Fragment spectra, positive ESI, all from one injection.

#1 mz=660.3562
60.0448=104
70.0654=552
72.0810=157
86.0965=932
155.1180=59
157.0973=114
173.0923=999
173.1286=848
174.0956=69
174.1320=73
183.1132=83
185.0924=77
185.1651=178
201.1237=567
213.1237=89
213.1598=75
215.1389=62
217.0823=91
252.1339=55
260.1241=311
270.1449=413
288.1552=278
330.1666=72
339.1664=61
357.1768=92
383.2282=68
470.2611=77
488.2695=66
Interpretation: Likely formula C28H49N7O11 ([M+H]+, ion C28H50N7O11+). Class: Polypeptides. (p = 0.98). Elutes at 2.6 min.
Possible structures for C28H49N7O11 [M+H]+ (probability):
- CC(C)CC(NC(=O)C(N)CO)C(=O)NC(CO)C(=O)NC(CC(C)C)C(=O)NC(CO)C(=O)N1CCCC1C(=O)NCC(=O)O: 47%
- other: 53%
Assigned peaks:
- 339.1664 = C15H23N4O5+
- 288.1552 = C12H22N3O5+
- 270.1449 = C12H20N3O4+
- 260.1241 = C10H18N3O5+
- 252.1339 = C12H18N3O3+
- 217.0823 = C8H13N2O5+
- 215.1389 = C10H19N2O3+
- 213.1598 = C11H21N2O2+
- 213.1237 = C10H17N2O3+
- 201.1237 = C9H17N2O3+
- 185.1651 = C10H21N2O+
- 185.0924 = C8H13N2O3+
- 183.1132 = C9H15N2O2+
- 173.1286 = C8H17N2O2+
- 173.0923 = C7H13N2O3+
- 157.0973 = C7H13N2O2+
- 155.1180 = C8H15N2O+
- 86.0965 = C5H12N+
- 72.0810 = C4H10N+
- 70.0654 = C4H8N+
- 60.0448 = C2H6NO+

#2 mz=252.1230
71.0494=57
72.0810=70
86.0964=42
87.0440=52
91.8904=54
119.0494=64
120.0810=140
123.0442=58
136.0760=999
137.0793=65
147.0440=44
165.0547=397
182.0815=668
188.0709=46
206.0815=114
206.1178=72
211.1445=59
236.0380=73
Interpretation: [M+H]+ of C13H17NO4. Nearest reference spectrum Tyr-C4:0, CCCC(=O)NC(Cc1ccc(O)cc1)C(=O)O; the fit is partial, so an isomer is as likely. Elutes at 2.6 min.
Assigned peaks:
- 206.1178 = C12H16NO2+ loss of CH2O2
- 182.0815 = C9H12NO3+ loss of C4H6O
- 165.0547 = C9H9O3+ loss of C4H9NO
- 147.0440 = C9H7O2+
- 136.0760 = C8H10NO+
- 123.0442 = C7H7O2+
- 120.0810 = C8H10N+
- 119.0494 = C8H7O+
- 87.0440 = C4H7O2+
- 71.0494 = C4H7O+

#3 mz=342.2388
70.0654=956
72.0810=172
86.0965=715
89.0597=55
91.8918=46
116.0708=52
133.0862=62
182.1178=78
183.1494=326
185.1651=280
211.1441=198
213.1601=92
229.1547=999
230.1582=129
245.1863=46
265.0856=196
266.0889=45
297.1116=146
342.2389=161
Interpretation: [M+H]+ of C17H31N3O4. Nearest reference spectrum diprotin A, CCC(C)C(N)C(=O)N1CCCC1C(=O)NC(C(=O)O)C(C)CC; the fit is partial, so an isomer is as likely. Elutes at 2.6 min.
Assigned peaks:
- 342.2389 = C17H32N3O4+ (precursor)
- 229.1547 = C11H21N2O3+
- 211.1441 = C11H19N2O2+
- 183.1494 = C10H19N2O+
- 116.0708 = C5H10NO2+
- 86.0965 = C5H12N+
- 72.0810 = C4H10N+
- 70.0654 = C4H8N+

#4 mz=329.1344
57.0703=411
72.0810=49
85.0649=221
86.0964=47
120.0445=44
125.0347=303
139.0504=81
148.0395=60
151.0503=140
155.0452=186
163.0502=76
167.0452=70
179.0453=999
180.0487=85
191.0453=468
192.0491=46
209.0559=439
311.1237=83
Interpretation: Likely formula C14H20N2O7 ([M+H]+, ion C14H21N2O7+). (p = 0.98). Elutes at 2.7 min.
Assigned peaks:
- 311.1237 = C14H19N2O6+ loss of H2O
- 209.0559 = C9H9N2O4+
- 179.0453 = C8H7N2O3+
- 167.0452 = C7H7N2O3+
- 163.0502 = C8H7N2O2+
- 155.0452 = C6H7N2O3+
- 151.0503 = C7H7N2O2+
- 148.0395 = C8H6NO2+
- 139.0504 = C6H7N2O2+
- 125.0347 = C5H5N2O2+
- 120.0445 = C7H6NO+
- 86.0964 = C5H12N+
- 85.0649 = C5H9O+
- 72.0810 = C4H10N+
- 57.0703 = C4H9+

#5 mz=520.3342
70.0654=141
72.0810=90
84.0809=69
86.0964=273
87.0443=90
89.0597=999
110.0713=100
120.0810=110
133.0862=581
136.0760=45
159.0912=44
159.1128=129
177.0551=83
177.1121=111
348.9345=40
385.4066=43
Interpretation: The ion is C22H50NO12+. Class: Organooxygen compounds. (p = 0.98). Elutes at 2.7 min.
Assigned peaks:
- 177.1121 = C8H17O4+
- 177.0551 = C10H9O3+
- 133.0862 = C6H13O3+
- 89.0597 = C4H9O2+
- 87.0443 = C4H7O2+

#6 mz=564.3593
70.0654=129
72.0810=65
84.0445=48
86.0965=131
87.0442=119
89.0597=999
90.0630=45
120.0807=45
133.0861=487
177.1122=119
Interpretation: The ion is C24H54NO13+. Class: Organooxygen compounds. (p = 1.00). Elutes at 2.8 min.
Assigned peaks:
- 177.1122 = C8H17O4+
- 133.0861 = C6H13O3+
- 89.0597 = C4H9O2+
- 87.0442 = C4H7O2+

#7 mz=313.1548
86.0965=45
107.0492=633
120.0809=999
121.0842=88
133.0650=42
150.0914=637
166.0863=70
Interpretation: Likely formula C18H20N2O3 ([M+H]+, ion C18H21N2O3+). (p = 0.94). Elutes at 2.8 min.
Possible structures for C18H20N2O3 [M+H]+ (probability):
- Phe-Phe, NC(Cc1ccccc1)C(=O)NC(Cc1ccccc1)C(=O)O: 26%
- other: 74%
Assigned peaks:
- 166.0863 = C9H12NO2+
- 150.0914 = C9H12NO+
- 133.0650 = C9H9O+
- 120.0809 = C8H10N+
- 107.0492 = C7H7O+
- 86.0965 = C5H12N+

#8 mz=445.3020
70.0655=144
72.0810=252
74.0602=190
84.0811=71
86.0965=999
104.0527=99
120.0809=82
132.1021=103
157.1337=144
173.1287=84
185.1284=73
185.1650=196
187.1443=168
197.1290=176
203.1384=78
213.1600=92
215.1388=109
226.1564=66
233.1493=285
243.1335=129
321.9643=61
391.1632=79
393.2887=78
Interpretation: Likely formula C21H40N4O6 ([M+H]+, ion C21H41N4O6+). (p = 0.94). Elutes at 2.8 min.
Assigned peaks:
- 243.1335 = C11H19N2O4+
- 233.1493 = C10H21N2O4+
- 215.1388 = C10H19N2O3+
- 213.1600 = C11H21N2O2+
- 203.1384 = C9H19N2O3+
- 197.1290 = C10H17N2O2+
- 187.1443 = C9H19N2O2+
- 185.1650 = C10H21N2O+
- 185.1284 = C9H17N2O2+
- 173.1287 = C8H17N2O2+
- 157.1337 = C8H17N2O+
- 132.1021 = C6H14NO2+
- 120.0809 = C8H10N+
- 86.0965 = C5H12N+
- 84.0811 = C5H10N+
- 74.0602 = C3H8NO+
- 72.0810 = C4H10N+
- 70.0655 = C4H8N+

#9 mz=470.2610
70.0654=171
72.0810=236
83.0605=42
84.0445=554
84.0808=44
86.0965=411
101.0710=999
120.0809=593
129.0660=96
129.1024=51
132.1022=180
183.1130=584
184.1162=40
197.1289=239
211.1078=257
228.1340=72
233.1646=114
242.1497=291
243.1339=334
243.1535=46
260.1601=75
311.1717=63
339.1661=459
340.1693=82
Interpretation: Likely formula C21H35N5O7 ([M+H]+, ion C21H36N5O7+). Class: Polypeptides. (p = 0.95). Elutes at 2.8 min.
Assigned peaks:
- 339.1661 = C15H23N4O5+
- 311.1717 = C14H23N4O4+
- 260.1601 = C11H22N3O4+
- 243.1339 = C11H19N2O4+
- 242.1497 = C11H20N3O3+
- 233.1646 = C14H21N2O+
- 228.1340 = C10H18N3O3+
- 211.1078 = C10H15N2O3+
- 197.1289 = C10H17N2O2+
- 183.1130 = C9H15N2O2+
- 132.1022 = C6H14NO2+
- 129.1024 = C6H13N2O+
- 129.0660 = C5H9N2O2+
- 120.0809 = C8H10N+
- 101.0710 = C4H9N2O+
- 86.0965 = C5H12N+
- 84.0808 = C5H10N+
- 84.0445 = C4H6NO+
- 83.0605 = C4H7N2+
- 72.0810 = C4H10N+
- 70.0654 = C4H8N+

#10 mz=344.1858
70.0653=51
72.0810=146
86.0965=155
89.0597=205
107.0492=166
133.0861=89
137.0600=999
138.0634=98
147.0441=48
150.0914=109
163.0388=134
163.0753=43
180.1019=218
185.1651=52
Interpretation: The ion is C20H26NO4+. (p = 0.98). Elutes at 2.8 min.
Assigned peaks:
- 180.1019 = C10H14NO2+
- 163.0753 = C10H11O2+
- 163.0388 = C9H7O3+
- 150.0914 = C9H12NO+
- 147.0441 = C9H7O2+
- 137.0600 = C8H9O2+
- 107.0492 = C7H7O+
- 86.0965 = C5H12N+
- 72.0810 = C4H10N+
- 70.0653 = C4H8N+

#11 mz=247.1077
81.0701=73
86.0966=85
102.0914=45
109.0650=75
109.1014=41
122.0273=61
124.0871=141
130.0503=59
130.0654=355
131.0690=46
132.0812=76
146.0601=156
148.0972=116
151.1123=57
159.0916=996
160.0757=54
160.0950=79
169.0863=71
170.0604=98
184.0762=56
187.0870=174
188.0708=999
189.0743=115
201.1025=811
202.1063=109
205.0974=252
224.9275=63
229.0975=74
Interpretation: Tentative: N-Acetyltryptophan (C13H14N2O3, [M+H]+), CC(O)=NC(Cc1c[nH]c2ccccc12)C(=O)O, or a close isomer. Compound class: Organic acids and derivatives / Carboxylic acids and derivatives. Elutes at 2.9 min.
Assigned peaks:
- 229.0975 = C13H13N2O2+ loss of H2O
- 205.0974 = C11H13N2O2+ loss of C2H2O
- 201.1025 = C12H13N2O+ loss of CH2O2
- 188.0708 = C11H10NO2+ loss of C2H5NO
- 187.0870 = C11H11N2O+ loss of C2H4O2
- 184.0762 = C12H10NO+ loss of CH5NO2
- 170.0604 = C11H8NO+ loss of C2H7NO2
- 160.0757 = C10H10NO+ loss of C3H5NO2
- 159.0916 = C10H11N2+ loss of C3H4O3
- 146.0601 = C9H8NO+
- 132.0812 = C9H10N+
- 130.0654 = C9H8N+

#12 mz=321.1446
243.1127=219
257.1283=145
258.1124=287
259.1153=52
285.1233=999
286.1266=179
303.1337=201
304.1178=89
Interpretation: Likely formula C16H20N2O5 ([M+H]+, ion C16H21N2O5+). (p = 0.90). Elutes at 3.0 min.
Assigned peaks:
- 304.1178 = C16H18NO5+ loss of NH3
- 303.1337 = C16H19N2O4+ loss of H2O
- 285.1233 = C16H17N2O3+ loss of 2 H2O
- 258.1124 = C15H16NO3+ loss of CH5NO2
- 257.1283 = C15H17N2O2+ loss of CH2O2 + H2O
- 243.1127 = C14H15N2O2+ loss of C2H6O3

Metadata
Species: Homo sapiens
Acquired on: Q Exactive
Preparation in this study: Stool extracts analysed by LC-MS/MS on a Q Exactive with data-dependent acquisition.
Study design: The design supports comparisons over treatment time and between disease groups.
Run details: clinical group: ulcerative colitis; material: feces; time: week 2
Title: Untargeted Metabolomics Samples UCSD
Accession: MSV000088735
